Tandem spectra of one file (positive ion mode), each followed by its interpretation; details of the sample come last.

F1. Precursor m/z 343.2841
57.0704 52 C4H9+
67.0546 50 C5H7+
69.0702 45 C5H9+
71.0858 53 C5H11+
81.0700 77 C6H9+
83.0856 59 C6H11+
85.1013 33 C6H13+
95.0855 100 C7H11+
97.1012 45 C7H13+
109.1011 61 C8H13+
121.1011 56 C9H13+
135.1167 49 C10H15+
307.2624 36 C20H35O2+ loss of 2 H2O
343.2843 46 C20H39O4+ precursor
Assignment: C20H39O4+; most likely C20H38O4 as [M+H]+. No structure assigned. Retention 436 s.
Candidates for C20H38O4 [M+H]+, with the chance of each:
Eicosanedioic acid, O=C(O)CCCCCCCCCCCCCCCCCCC(=O)O: 0.42
none of these: 0.58

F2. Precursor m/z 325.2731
57.0703 62 C4H9+
67.0546 34 C5H7+
69.0702 58 C5H9+
71.0858 58 C5H11+
81.0700 81 C6H9+
83.0856 73 C6H11+
93.0699 33 C7H9+
95.0855 100 C7H11+
97.1012 55 C7H13+
107.0855 38 C8H11+
109.1012 49 C8H13+
121.1010 41 C9H13+
135.1165 47 C10H15+
149.1324 34 C11H17+
Assignment: Ion formula C20H37O3+; adduct and structure open. Retention 436 s.

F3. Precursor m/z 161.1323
67.0545 6 C5H7+ loss of C7H10
69.0701 2 C5H9+ loss of C7H8
78.9307 7
79.0544 8 C6H7+ loss of C6H10
81.0700 10 C6H9+ loss of C6H8
91.0541 17 C7H7+ loss of C5H10
93.0698 8 C7H9+ loss of C5H8
95.0855 6 C7H11+ loss of C5H6
105.0698 27 C8H9+ loss of C4H8
119.0855 38 C9H11+ loss of C3H6
119.9571 13
133.1010 31 C10H13+ loss of C2H4
137.9678 5
161.1324 100 C12H17+ precursor
Assignment: Ion formula C12H17+; adduct and structure open. Possibly formed in the source. Retention 437 s.

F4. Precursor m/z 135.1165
67.0545 18 C5H7+ loss of C5H8
71.0294 34
79.0544 30 C6H7+ loss of C4H8
80.0345 7
81.0701 11 C6H9+ loss of C4H6
91.0008 20
91.0541 13 C7H7+ loss of C3H8
91.9995 9
93.0699 65 C7H9+ loss of C3H6
94.0451 14
94.0652 7
107.0854 52 C8H11+ loss of C2H4
109.0761 11
135.1167 100 C10H15+ precursor
Assignment: Ion formula C10H15+; adduct and structure open. Retention 437 s.

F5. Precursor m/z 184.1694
55.0547 23 C4H7+
57.0703 23 C4H9+
69.0701 79 C5H9+
81.0700 22 C6H9+
83.0856 88 C6H11+
93.0698 31 C7H9+ loss of C4H13NO
97.0647 28 C6H9O+ loss of C5H13N
100.0756 33 C5H10NO+ loss of C6H12
107.0854 30 C8H11+ loss of C3H11NO
111.0803 27 C7H11O+ loss of C4H11N
114.0912 30 C6H12NO+ loss of C5H10
149.1324 100 C11H17+ loss of H2O + NH3
167.1430 64 C11H19O+ loss of NH3
184.1695 78 C11H22NO+ precursor
Assignment: Ion formula C11H22NO+; adduct and structure open. Retention 438 s.
Candidates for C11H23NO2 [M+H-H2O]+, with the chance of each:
3-hydroxyundecanamide, CCCCCCCCC(O)CC(N)=O: 0.23
none of these: 0.77

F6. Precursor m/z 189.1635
81.0700 11 C6H9+
91.0541 12 C7H7+ loss of C7H14
93.0699 9 C7H9+ loss of C7H12
95.0854 15 C7H11+ loss of C7H10
105.0698 17 C8H9+ loss of C6H12
107.0854 21 C8H11+ loss of C6H10
119.0854 21 C9H11+ loss of C5H10
121.1013 12 C9H13+ loss of C5H8
133.1010 32 C10H13+ loss of C4H8
147.1166 21 C11H15+ loss of C3H6
148.0866 7
149.0230 12
161.1322 7 C12H17+ loss of C2H4
189.1635 100 C14H21+ precursor
Assignment: Ion formula C14H21+; adduct and structure open. Retention 438 s.
Candidates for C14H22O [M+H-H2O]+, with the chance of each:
C=C(C)C1CCC2(C)CCC(O)C=C2C1: 0.08
CC1(O)CCC2C=CCC3C(C21)C3(C)C (in silico): 0.03
CC1=CC2(C=CC(C)O2)C(C(C)C)CC1: 0.03
none of these: 0.86

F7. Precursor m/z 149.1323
67.0545 19 C5H7+ loss of C6H10
79.0545 20 C6H7+ loss of C5H10
81.0700 40 C6H9+ loss of C5H8
86.0065 41
93.0699 68 C7H9+ loss of C4H8
107.0602 12
107.0854 55 C8H11+ loss of C3H6
108.0554 13
109.0223 22
109.0761 25
110.0837 23
121.0281 16
121.1009 29 C9H13+ loss of C2H4
149.1325 100 C11H17+ precursor
Assignment: Ion formula C11H17+; adduct and structure open. Possibly formed in the source. Retention 439 s.

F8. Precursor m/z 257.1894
57.0703 17 C4H9+
71.0859 9 C5H11+
81.0699 59 C6H9+
88.0758 38
140.0680 8
145.1011 20 C11H13+
147.0802 11 C10H11O+
173.1325 50 C13H17+ loss of C5H8O
175.1118 7 C12H15O+ loss of C6H10
189.1271 34 C13H17O+ loss of C5H8
197.1319 8 C15H17+ loss of C3H8O
215.1431 8 C15H19O+ loss of C3H6
239.1789 18 C18H23+ loss of H2O
257.1895 100 C18H25O+ precursor
Assignment: Ion formula C18H25O+; adduct and structure open. Retention 440 s.

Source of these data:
Species: Mus musculus
Mass spectrometer: Q Exactive
Material: serum
Health: healthy
Strain: C57BL/6N
Extract: methanol-water (4:1)
Treatment: control (no sleep deprivation)
Method: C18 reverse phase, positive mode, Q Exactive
Data set: ONR Primary - plasma
Repository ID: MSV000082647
